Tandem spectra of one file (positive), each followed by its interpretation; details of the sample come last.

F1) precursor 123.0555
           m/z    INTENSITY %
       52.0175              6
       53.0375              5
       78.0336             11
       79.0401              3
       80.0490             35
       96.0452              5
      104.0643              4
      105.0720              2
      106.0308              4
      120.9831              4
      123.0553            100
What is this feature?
Level 2: Nicotinamide | C6H6N2O | [M+H]+ | N=C(O)c1cccnc1. Observed at 105 s.
Annotated peaks: 123.0553 C6H7N2O+ precursor; 96.0452 C5H6NO+ (HCN lost); 80.0490 C5H6N+ (HNCO lost); 78.0336 C5H4N+ (CH3NO lost); 52.0175 C3H2N+ (C3H5NO lost)

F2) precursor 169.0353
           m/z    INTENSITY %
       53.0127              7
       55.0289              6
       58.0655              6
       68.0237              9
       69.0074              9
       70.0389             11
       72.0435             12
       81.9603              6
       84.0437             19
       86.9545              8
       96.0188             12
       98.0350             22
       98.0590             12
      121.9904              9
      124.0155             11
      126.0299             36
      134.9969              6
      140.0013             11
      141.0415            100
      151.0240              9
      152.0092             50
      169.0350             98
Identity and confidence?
Formula C5H4N4O3, ion [M+H]+. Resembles Uric acid (O=c1[nH]c(=O)c2[nH]c(=O)[nH]c2[nH]1) but not peak for peak; possibly an isomer. Observed at 105 s.
Annotated peaks: 169.0350 C5H5N4O3+ precursor; 141.0415 C4H5N4O2+ (CO lost); 126.0299 C4H4N3O2+ (HNCO lost); 98.0350 C3H4N3O+ (C2HNO2 lost); 96.0188 C3H2N3O+ (C2H3NO2 lost); 69.0074 C2HN2O+ (C3H4N2O2 lost); 55.0289 C2H3N2+ (C3H2N2O3 lost)

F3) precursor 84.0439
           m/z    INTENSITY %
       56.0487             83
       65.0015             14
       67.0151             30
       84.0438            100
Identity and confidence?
Ion formula C4H6NO+; adduct and structure open. May be an in-source fragment. Observed at 106 s.
Annotated peaks: 84.0438 C4H6NO+ precursor; 56.0487 C3H6N+ (CO lost)

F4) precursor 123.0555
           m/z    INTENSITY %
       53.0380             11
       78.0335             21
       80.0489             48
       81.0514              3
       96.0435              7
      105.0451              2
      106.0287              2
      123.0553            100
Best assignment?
Neutral formula C6H6N2O ([M+H]+); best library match Nicotinamide, SMILES N=C(O)c1cccnc1. Observed at 106 s.
Annotated peaks: 123.0553 C6H7N2O+ precursor; 106.0287 C6H4NO+ (NH3 lost); 105.0451 C6H5N2+ (H2O lost); 96.0435 C5H6NO+ (HCN lost); 80.0489 C5H6N+ (HNCO lost); 78.0335 C5H4N+ (CH3NO lost); 53.0380 C4H5+ (C2H2N2O lost)

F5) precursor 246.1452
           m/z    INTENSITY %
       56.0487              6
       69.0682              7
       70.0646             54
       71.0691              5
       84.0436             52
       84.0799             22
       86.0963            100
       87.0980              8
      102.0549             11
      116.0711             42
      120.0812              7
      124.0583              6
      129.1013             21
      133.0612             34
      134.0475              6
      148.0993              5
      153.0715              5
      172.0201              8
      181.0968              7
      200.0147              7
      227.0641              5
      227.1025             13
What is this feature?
Likely formula C10H19N3O4 ([M+H]+, ion C10H20N3O4+). Observed at 113 s.
Candidates for C10H19N3O4 [M+H]+, with the chance of each: Ile-Asn, CCC(C)C(N)C(=O)NC(CC(N)=O)C(=O)O 30%; leucylasparagine, CC(C)CC(N)C(=O)NC(CC(N)=O)C(=O)O 10%; other 60%
Annotated peaks: 181.0968 C9H13N2O2+ (CH7NO2 lost); 133.0612 C4H9N2O3+ (C6H11NO lost); 120.0812 C8H10N+ (C2H10N2O4 lost); 116.0711 C5H10NO2+ (C5H10N2O2 lost); 102.0549 C4H8NO2+ (C6H12N2O2 lost); 86.0963 C5H12N+ (C5H8N2O4 lost); 84.0799 C5H10N+ (C5H10N2O4 lost); 84.0436 C4H6NO+ (C6H14N2O3 lost); 70.0646 C4H8N+ (C6H12N2O4 lost); 56.0487 C3H6N+ (C7H14N2O4 lost)

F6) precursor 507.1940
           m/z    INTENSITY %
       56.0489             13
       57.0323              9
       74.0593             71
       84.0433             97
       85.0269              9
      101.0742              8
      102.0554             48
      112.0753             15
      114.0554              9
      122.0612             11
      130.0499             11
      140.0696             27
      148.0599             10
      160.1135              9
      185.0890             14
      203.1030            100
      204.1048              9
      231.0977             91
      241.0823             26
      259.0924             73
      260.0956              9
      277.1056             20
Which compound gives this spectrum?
Likely formula C19H30N4O12 ([M+H]+, ion C19H31N4O12+). Observed at 114 s.
Candidates for C19H30N4O12 [M+H]+, with the chance of each: CC(O)C(N)C(=O)NC(CCC(=O)O)C(=O)NC(CCC(=O)O)C(=O)NC(CCC(=O)O)C(=O)O (in silico) 11%; other 89%
Annotated peaks: 277.1056 C13H15N3O4+•; 259.0924 C10H15N2O6+; 241.0823 C10H13N2O5+; 231.0977 C9H15N2O5+; 203.1030 C8H15N2O4+; 148.0599 C5H10NO4+; 140.0696 C5H8N4O+•; 130.0499 C5H8NO3+; 114.0554 C5H8NO2+; 112.0753 C6H10NO+; 102.0554 C4H8NO2+; 74.0593 C3H8NO+; 56.0489 C3H6N+

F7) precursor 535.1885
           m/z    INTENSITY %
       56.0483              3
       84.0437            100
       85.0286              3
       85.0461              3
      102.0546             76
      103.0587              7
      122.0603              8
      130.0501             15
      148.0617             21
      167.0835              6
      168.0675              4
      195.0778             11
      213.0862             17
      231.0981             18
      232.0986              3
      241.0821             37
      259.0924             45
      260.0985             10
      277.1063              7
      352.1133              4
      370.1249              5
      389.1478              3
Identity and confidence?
Likely formula C20H30N4O13 ([M+H]+, ion C20H31N4O13+). Observed at 115 s.
Candidates for C20H30N4O13 [M+H]+, with the chance of each: NC(CCC(=O)O)C(=O)NC(CCC(=O)O)C(=O)NC(CCC(=O)O)C(=O)NC(CCC(=O)O)C(=O)O (in silico) 12%; NC(CCC(=O)NC(CCC(=O)O)C(=O)NC(CCC(=O)NC(CCC(=O)O)C(=O)O)C(=O)O)C(=O)O 6%; NC(CCC(=O)O)C(=O)NC(CCC(=O)NC(CCC(=O)NC(CCC(=O)O)C(=O)O)C(=O)O)C(=O)O 3%; other 79%
Annotated peaks: 370.1249 C15H20N3O8+ (C5H11NO5 lost); 352.1133 C15H18N3O7+ (C5H13NO6 lost); 277.1063 C15H17O5+; 259.0924 C10H15N2O6+; 241.0821 C10H13N2O5+; 231.0981 C9H15N2O5+; 213.0862 C9H13N2O4+; 130.0501 C5H8NO3+; 122.0603 C7H8NO+; 102.0546 C4H8NO2+; 84.0437 C4H6NO+

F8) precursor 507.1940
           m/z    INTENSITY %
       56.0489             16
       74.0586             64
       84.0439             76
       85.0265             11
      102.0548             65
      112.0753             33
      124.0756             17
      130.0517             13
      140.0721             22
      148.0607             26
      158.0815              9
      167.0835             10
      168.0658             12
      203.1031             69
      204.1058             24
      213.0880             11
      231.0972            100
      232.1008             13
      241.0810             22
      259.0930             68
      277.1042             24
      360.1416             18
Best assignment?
Likely formula C19H30N4O12 ([M+H]+, ion C19H31N4O12+). Observed at 115 s.
Candidates for C19H30N4O12 [M+H]+, with the chance of each: CC(O)C(N)C(=O)NC(CCC(=O)O)C(=O)NC(CCC(=O)O)C(=O)NC(CCC(=O)O)C(=O)O (in silico) 11%; other 89%
Annotated peaks: 277.1042 C10H17N2O7+; 259.0930 C10H15N2O6+; 241.0810 C10H13N2O5+; 231.0972 C9H15N2O5+; 213.0880 C9H13N2O4+; 203.1031 C8H15N2O4+; 168.0658 C8H10NO3+; 158.0815 C7H12NO3+; 148.0607 C5H10NO4+; 130.0517 C8H6N2+•; 124.0756 C7H10NO+; 112.0753 C6H10NO+; 102.0548 C4H8NO2+; 84.0439 C4H6NO+; 56.0489 C3H6N+

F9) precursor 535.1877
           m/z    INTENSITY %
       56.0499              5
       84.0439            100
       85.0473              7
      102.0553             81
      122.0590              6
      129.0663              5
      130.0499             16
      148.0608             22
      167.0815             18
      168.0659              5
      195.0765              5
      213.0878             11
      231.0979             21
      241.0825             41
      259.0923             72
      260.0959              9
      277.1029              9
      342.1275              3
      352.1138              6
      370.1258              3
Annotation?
Likely formula C20H30N4O13 ([M+H]+, ion C20H31N4O13+). Observed at 116 s.
Candidates for C20H30N4O13 [M+H]+, with the chance of each: NC(CCC(=O)O)C(=O)NC(CCC(=O)O)C(=O)NC(CCC(=O)O)C(=O)NC(CCC(=O)O)C(=O)O (in silico) 12%; NC(CCC(=O)NC(CCC(=O)O)C(=O)NC(CCC(=O)NC(CCC(=O)O)C(=O)O)C(=O)O)C(=O)O 6%; NC(CCC(=O)O)C(=O)NC(CCC(=O)NC(CCC(=O)NC(CCC(=O)O)C(=O)O)C(=O)O)C(=O)O 3%; other 79%
Annotated peaks: 352.1138 C15H18N3O7+ (C5H13NO6 lost); 277.1029 C10H17N2O7+; 259.0923 C10H15N2O6+; 241.0825 C10H13N2O5+; 231.0979 C9H15N2O5+; 213.0878 C9H13N2O4+; 195.0765 C9H11N2O3+; 168.0659 C8H10NO3+; 167.0815 C8H11N2O2+; 148.0608 C5H10NO4+; 130.0499 C5H8NO3+; 129.0663 C5H9N2O2+; 102.0553 C4H8NO2+; 84.0439 C4H6NO+; 56.0499 C3H6N+

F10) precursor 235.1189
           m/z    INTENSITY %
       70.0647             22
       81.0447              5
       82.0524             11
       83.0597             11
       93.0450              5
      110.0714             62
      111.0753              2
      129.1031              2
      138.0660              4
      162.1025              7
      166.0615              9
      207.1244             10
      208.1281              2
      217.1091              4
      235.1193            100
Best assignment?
[M+H]+ of Cyclo(his-pro) (C11H14N4O2); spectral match. O=C1NC(Cc2cnc[nH]2)C(=O)N2CCCC12. Observed at 117 s.
Annotated peaks: 235.1193 C11H15N4O2+ precursor; 217.1091 C11H13N4O+ (H2O lost); 207.1244 C10H15N4O+ (CO lost); 166.0615 C7H8N3O2+ (C4H7N lost); 162.1025 C9H12N3+ (C2H3NO2 lost); 138.0660 C6H8N3O+ (C5H7NO lost); 110.0714 C5H8N3+ (C6H7NO2 lost); 93.0450 C5H5N2+ (C6H10N2O2 lost); 83.0597 C4H7N2+ (C7H8N2O2 lost); 81.0447 C4H5N2+ (C7H10N2O2 lost); 70.0647 C4H8N+ (C7H7N3O2 lost)

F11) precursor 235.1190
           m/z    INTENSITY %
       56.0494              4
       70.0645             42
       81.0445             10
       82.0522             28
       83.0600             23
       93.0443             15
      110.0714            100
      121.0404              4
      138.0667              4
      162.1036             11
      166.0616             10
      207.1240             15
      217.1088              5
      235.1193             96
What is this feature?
Level 2: Cyclo(his-pro) | C11H14N4O2 | [M+H]+ | O=C1NC(Cc2cnc[nH]2)C(=O)N2CCCC12. Observed at 118 s.
Annotated peaks: 235.1193 C11H15N4O2+ precursor; 217.1088 C11H13N4O+ (H2O lost); 207.1240 C10H15N4O+ (CO lost); 166.0616 C7H8N3O2+ (C4H7N lost); 162.1036 C9H12N3+ (C2H3NO2 lost); 138.0667 C6H8N3O+ (C5H7NO lost); 121.0404 C6H5N2O+ (C5H10N2O lost); 110.0714 C5H8N3+ (C6H7NO2 lost); 93.0443 C5H5N2+ (C6H10N2O2 lost); 83.0600 C4H7N2+ (C7H8N2O2 lost); 81.0445 C4H5N2+ (C7H10N2O2 lost); 70.0645 C4H8N+ (C7H7N3O2 lost); 56.0494 C3H6N+ (C8H9N3O2 lost)

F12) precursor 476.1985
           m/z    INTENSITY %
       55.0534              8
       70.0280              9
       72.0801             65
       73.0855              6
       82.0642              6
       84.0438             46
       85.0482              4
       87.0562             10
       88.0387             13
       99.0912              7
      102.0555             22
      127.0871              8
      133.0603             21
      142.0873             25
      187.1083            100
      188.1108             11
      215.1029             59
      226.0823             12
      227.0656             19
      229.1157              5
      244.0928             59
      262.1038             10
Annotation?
Likely formula C18H29N5O10 ([M+H]+, ion C18H30N5O10+). Observed at 118 s.
Candidates for C18H29N5O10 [M+H]+, with the chance of each: CC(C)C(NC(=O)C(N)CC(=O)O)C(=O)NC(CCC(=O)O)C(=O)NC(CC(N)=O)C(=O)O (in silico) 20%; other 80%
Annotated peaks: 262.1038 C9H16N3O6+; 244.0928 C9H14N3O5+; 227.0656 C9H11N2O5+; 226.0823 C9H12N3O4+; 215.1029 C9H15N2O4+; 187.1083 C8H15N2O3+; 142.0873 C7H12NO2+; 133.0603 C4H9N2O3+; 127.0871 C6H11N2O+; 102.0555 C4H8NO2+; 99.0912 C5H11N2+; 88.0387 C3H6NO2+; 87.0562 C3H7N2O+; 84.0438 C4H6NO+; 82.0642 C5H8N+; 72.0801 C4H10N+; 70.0280 C3H4NO+; 55.0534 C4H7+

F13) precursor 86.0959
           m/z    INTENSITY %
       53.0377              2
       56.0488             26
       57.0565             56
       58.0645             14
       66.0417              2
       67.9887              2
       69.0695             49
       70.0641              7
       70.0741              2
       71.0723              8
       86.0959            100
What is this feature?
Likely formula C5H11N ([M+H]+, ion C5H12N+). Observed at 119 s.
Candidates for C5H11N [M+H]+, with the chance of each: pentan-2-imine, CCCC(C)=N 12%; 2-methylbutan-1-imine, CCC(C)C=N 7%; other 81%
Annotated peaks: 86.0959 C5H12N+ precursor; 69.0695 C5H9+ (NH3 lost); 58.0645 C3H8N+ (C2H4 lost); 56.0488 C3H6N+ (C2H6 lost)

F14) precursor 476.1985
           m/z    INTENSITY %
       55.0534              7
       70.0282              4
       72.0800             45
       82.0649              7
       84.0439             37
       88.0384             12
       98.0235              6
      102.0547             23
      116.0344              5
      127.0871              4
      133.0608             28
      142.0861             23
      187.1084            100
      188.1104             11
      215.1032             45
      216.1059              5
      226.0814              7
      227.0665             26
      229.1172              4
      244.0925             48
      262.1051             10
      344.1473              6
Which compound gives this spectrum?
Likely formula C18H29N5O10 ([M+H]+, ion C18H30N5O10+). Likely class: Polypeptides. Observed at 119 s.
Candidates for C18H29N5O10 [M+H]+, with the chance of each: CC(C)C(NC(=O)C(N)CC(=O)O)C(=O)NC(CCC(=O)O)C(=O)NC(CC(N)=O)C(=O)O (in silico) 20%; other 80%
Annotated peaks: 244.0925 C9H14N3O5+; 227.0665 C9H11N2O5+; 226.0814 C9H12N3O4+; 215.1032 C9H15N2O4+; 187.1084 C8H15N2O3+; 142.0861 C7H12NO2+; 133.0608 C4H9N2O3+; 127.0871 C6H11N2O+; 116.0344 C4H6NO3+; 102.0547 C4H8NO2+; 98.0235 C4H4NO2+; 84.0439 C4H6NO+; 82.0649 C5H8N+; 72.0800 C4H10N+; 70.0282 C3H4NO+; 55.0534 C4H7+

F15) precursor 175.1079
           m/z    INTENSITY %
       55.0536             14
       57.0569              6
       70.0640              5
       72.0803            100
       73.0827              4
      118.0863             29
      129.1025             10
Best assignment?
Gly-Val, C7H14N2O3, [M+H]+, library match (level 2). SMILES C(=O)(CN)NC(C(=O)O)C(C)C A positional isomer or stereoisomer could give the same spectrum. Observed at 119 s.
Annotated peaks: 129.1025 C6H13N2O+ (CH2O2 lost); 118.0863 C5H12NO2+ (*NC(C(=O)O)C(C)C); 72.0803 C4H10N+ valine immonium; 55.0536 C4H7+ (C3H8N2O3 lost)

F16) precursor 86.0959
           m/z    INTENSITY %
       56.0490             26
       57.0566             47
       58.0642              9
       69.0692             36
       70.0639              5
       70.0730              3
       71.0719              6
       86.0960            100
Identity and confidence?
Ion formula C5H12N+; adduct and structure open. May be an in-source fragment. Observed at 120 s.
Annotated peaks: 86.0960 C5H12N+ precursor; 69.0692 C5H9+ (NH3 lost); 58.0642 C3H8N+ (C2H4 lost); 56.0490 C3H6N+ (C2H6 lost)

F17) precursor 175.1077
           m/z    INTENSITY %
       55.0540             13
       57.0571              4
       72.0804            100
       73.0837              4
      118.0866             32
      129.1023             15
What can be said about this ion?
Neutral formula C7H14N2O3 ([M+H]+); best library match Gly-Val, SMILES CC(C)C(NC(=O)CN)C(=O)O. Observed at 120 s.
Annotated peaks: 129.1023 C6H13N2O+ (CH2O2 lost); 118.0866 C5H12NO2+ (*NC(C(=O)O)C(C)C); 72.0804 C4H10N+ valine immonium; 55.0540 C4H7+ (C3H8N2O3 lost)

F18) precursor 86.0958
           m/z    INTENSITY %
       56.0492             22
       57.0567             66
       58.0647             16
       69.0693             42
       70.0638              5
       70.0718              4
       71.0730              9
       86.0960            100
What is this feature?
Likely formula C5H11N ([M+H]+, ion C5H12N+). Observed at 120 s.
Candidates for C5H11N [M+H]+, with the chance of each: pentan-2-imine, CCCC(C)=N 12%; 2-methylbutan-1-imine, CCC(C)C=N 7%; other 81%
Annotated peaks: 86.0960 C5H12N+ precursor; 69.0693 C5H9+ (NH3 lost); 58.0647 C3H8N+ (C2H4 lost); 56.0492 C3H6N+ (C2H6 lost)

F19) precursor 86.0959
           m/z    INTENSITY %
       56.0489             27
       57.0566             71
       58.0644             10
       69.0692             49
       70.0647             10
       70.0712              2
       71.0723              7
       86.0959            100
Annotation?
Ion formula C5H12N+; adduct and structure open. May be an in-source fragment. Observed at 121 s.
Annotated peaks: 86.0959 C5H12N+ precursor; 70.0647 C4H8N+ (CH4 lost); 69.0692 C5H9+ (NH3 lost); 58.0644 C3H8N+ (C2H4 lost); 56.0489 C3H6N+ (C2H6 lost)

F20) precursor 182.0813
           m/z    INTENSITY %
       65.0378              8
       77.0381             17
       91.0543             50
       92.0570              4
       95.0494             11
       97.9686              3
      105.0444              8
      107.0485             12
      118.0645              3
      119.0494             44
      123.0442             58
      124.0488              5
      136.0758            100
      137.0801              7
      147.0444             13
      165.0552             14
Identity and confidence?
[M+H]+ of Tyrosine (C9H11NO3); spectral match. NC(Cc1ccc(O)cc1)C(=O)O. Observed at 122 s.
Annotated peaks: 165.0552 C9H9O3+ (NH3 lost); 147.0444 C9H7O2+ (H2O + NH3 lost); 136.0758 C8H10NO+ tyrosine immonium; 123.0442 C7H7O2+ (C2H5NO lost); 119.0494 C8H7O+ (CH5NO2 lost); 107.0485 C7H7O+ hydroxybenzyl; 95.0494 C6H7O+ (*c1ccc(O)cc1); 91.0543 C7H7+ benzyl/tropylium; 77.0381 C6H5+ phenyl; 65.0378 C5H5+ (C4H7NO3 lost)

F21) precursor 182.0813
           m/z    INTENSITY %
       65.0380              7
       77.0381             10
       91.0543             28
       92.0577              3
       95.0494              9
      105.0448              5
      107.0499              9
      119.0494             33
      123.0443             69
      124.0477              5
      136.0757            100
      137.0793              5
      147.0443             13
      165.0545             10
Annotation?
C9H11NO3, seen as [M+H]+. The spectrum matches Tyrosine, NC(Cc1ccc(O)cc1)C(=O)O (MSI level 2). Regioisomers cannot be ruled out by MS2. Observed at 122 s.
Annotated peaks: 165.0545 C9H9O3+ (NH3 lost); 147.0443 C9H7O2+ (H2O + NH3 lost); 136.0757 C8H10NO+ (CH2O2 lost); 123.0443 C7H7O2+ (C2H5NO lost); 119.0494 C8H7O+ (CH5NO2 lost); 107.0499 C7H7O+ (C2H5NO2 lost); 95.0494 C6H7O+ (C3H5NO2 lost); 91.0543 C7H7+ (C2H5NO3 lost); 77.0381 C6H5+ (C3H7NO3 lost); 65.0380 C5H5+ (C4H7NO3 lost)

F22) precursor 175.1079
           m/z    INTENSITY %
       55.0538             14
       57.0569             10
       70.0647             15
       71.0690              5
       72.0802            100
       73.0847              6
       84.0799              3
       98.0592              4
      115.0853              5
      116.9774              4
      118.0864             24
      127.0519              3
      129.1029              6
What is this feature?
Level 3: C7H14N2O3 | [M+H]+ | Gly-Val or isomer | CC(C)C(NC(=O)CN)C(=O)O. Observed at 123 s.
Annotated peaks: 129.1029 C6H13N2O+ (CH2O2 lost); 118.0864 C5H12NO2+ (C2H3NO lost); 72.0802 C4H10N+ (C3H5NO3 lost); 55.0538 C4H7+ (C3H8N2O3 lost)

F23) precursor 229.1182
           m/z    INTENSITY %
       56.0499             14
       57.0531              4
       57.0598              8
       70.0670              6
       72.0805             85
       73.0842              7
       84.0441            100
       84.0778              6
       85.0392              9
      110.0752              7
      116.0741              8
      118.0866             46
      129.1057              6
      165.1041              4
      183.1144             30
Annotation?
Ion formula C10H17N2O4+; adduct and structure open. Observed at 124 s.
Candidates for C10H16N2O4 [M+H]+, with the chance of each: Pyroglutamylvaline, CC(C)C(NC(=O)C1CCC(=O)N1)C(=O)O 29%; 3-(3,6-dioxo-5-propan-2-ylpiperazin-2-yl)propanoic acid, CC(C)C1NC(=O)C(CCC(=O)O)NC1=O 7%; other 64%
Annotated peaks: 118.0866 C5H12NO2+ (C5H5NO2 lost); 85.0392 C3H5N2O+ (C7H12O3 lost); 84.0441 C4H6NO+ (C6H11NO3 lost); 72.0805 C4H10N+ (C6H7NO4 lost); 56.0499 C3H6N+ (C7H11NO4 lost)

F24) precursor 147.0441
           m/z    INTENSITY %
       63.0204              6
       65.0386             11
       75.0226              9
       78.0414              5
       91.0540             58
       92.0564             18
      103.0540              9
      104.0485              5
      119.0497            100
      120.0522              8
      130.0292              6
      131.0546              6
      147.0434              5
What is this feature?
Ion formula C9H7O2+; adduct and structure open. May be an in-source fragment. Observed at 124 s.
Annotated peaks: 147.0434 C9H7O2+ precursor; 119.0497 C8H7O+ (CO lost); 103.0540 C8H7+ (CO2 lost); 91.0540 C7H7+ (C2O2 lost); 65.0386 C5H5+ (C4H2O2 lost)

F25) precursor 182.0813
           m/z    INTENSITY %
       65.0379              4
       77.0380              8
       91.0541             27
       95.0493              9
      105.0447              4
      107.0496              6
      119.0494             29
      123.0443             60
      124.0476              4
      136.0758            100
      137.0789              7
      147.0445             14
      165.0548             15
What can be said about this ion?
Tyrosine, C9H11NO3, [M+H]+, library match (level 2). SMILES NC(Cc1ccc(O)cc1)C(=O)O. Observed at 125 s.
Annotated peaks: 165.0548 C9H9O3+ (NH3 lost); 147.0445 C9H7O2+ (H2O + NH3 lost); 136.0758 C8H10NO+ (CH2O2 lost); 123.0443 C7H7O2+ (C2H5NO lost); 119.0494 C8H7O+ (CH5NO2 lost); 107.0496 C7H7O+ (C2H5NO2 lost); 95.0493 C6H7O+ (C3H5NO2 lost); 91.0541 C7H7+ (C2H5NO3 lost); 77.0380 C6H5+ (C3H7NO3 lost); 65.0379 C5H5+ (C4H7NO3 lost)

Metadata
Organism or sample type: Pseudomonas aeruginosa
Acquired on: timsTOF Pro
Method: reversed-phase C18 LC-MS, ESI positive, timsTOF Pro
Material: bacterial cell pellet
Extract: methanol
Time: grown to OD600 about 2
Medium: LB medium
Strain: isolate F1959
Data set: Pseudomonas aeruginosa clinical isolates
Tags: Pseudomonas aeruginosa
Repository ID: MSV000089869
